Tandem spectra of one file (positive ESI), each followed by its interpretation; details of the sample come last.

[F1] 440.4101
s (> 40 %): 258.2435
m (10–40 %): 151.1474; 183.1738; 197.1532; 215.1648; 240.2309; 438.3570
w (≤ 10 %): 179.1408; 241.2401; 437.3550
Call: The ion is C27H54NO3+. Confidence 0.92. RT = 6.7 min.
Peak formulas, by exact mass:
  151.1474: C11H19+
  183.1738: C12H23O+
  197.1532: C12H21O2+
  215.1648: C12H23O3+
  258.2435: C15H32NO2+ loss of C12H22O

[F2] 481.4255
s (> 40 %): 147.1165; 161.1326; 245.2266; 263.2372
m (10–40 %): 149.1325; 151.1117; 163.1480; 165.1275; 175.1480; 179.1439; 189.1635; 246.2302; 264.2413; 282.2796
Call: Level 2: C30H56O4 | [M+H]+ | C(CCC)CCC(CC=CCCCCCCCC(=O)O)OC(=O)CCCCCCCCCCC The spectrum does not place double bonds or branches. RT = 6.8 min.
Peak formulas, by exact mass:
  147.1165: C11H15+
  149.1325: C11H17+
  151.1117: C10H15O+
  161.1326: C12H17+
  163.1480: C12H19+
  165.1275: C11H17O+
  175.1480: C13H19+
  179.1439: C12H19O+
  189.1635: C14H21+
  245.2266: C18H29+
  263.2372: C18H31O+

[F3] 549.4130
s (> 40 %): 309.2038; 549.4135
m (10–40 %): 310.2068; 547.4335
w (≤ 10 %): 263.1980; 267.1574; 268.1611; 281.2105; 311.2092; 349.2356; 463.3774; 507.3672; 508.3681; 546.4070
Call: Likely formula C31H58O6 ([M+Na]+, ion C31H58NaO6+). Likely class: Fatty Acyls. Confidence 0.95. RT = 6.8 min.
Peak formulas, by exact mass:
  263.1980: C15H28NaO2+
  267.1574: C13H24NaO4+
  309.2038: C16H30NaO4+
  507.3672: C28H52NaO6+ loss of C3H6
  549.4135: precursor

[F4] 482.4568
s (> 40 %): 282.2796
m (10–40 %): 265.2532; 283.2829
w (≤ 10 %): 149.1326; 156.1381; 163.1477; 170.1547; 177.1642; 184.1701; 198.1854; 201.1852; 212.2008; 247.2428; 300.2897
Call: Likely formula C30H59NO3 ([M+H]+, ion C30H60NO3+). Likely class: Fatty Acyls. Confidence 0.99. RT = 6.8 min.
Peak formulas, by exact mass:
  149.1326: C11H17+
  201.1852: C12H25O2+
  247.2428: C18H31+
  265.2532: C18H33O+
  282.2796: C18H36NO+
  300.2897: C18H38NO2+ loss of C12H22O

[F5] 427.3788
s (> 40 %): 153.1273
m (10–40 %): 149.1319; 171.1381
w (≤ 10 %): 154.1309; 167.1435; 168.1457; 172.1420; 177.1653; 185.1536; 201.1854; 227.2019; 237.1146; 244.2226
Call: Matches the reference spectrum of 2-hydroxy myristic acid-C12:0. Formula C26H50O4, ion [M+H]+, structure CCCCCCCCCCCC(=O)OC(CCCCCCCCCCC)CC(=O)O. Chain isomers are possible. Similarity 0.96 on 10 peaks. RT = 6.9 min.
Peak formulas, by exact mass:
  149.1319: C11H17+
  153.1273: C10H17O+
  167.1435: C11H19O+
  171.1381: C10H19O2+
  185.1536: C11H21O2+
  201.1854: C12H25O2+

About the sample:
Mass spectrometer: maXis
Run type: standard
Material: synthetic acyl ester mixture with fatty acid C12:0
Method: LC-MS/MS, maXis Q-ToF, positive mode
Project: Synthetic mixtures of acyl esters
Tags: acyl esters, lipid
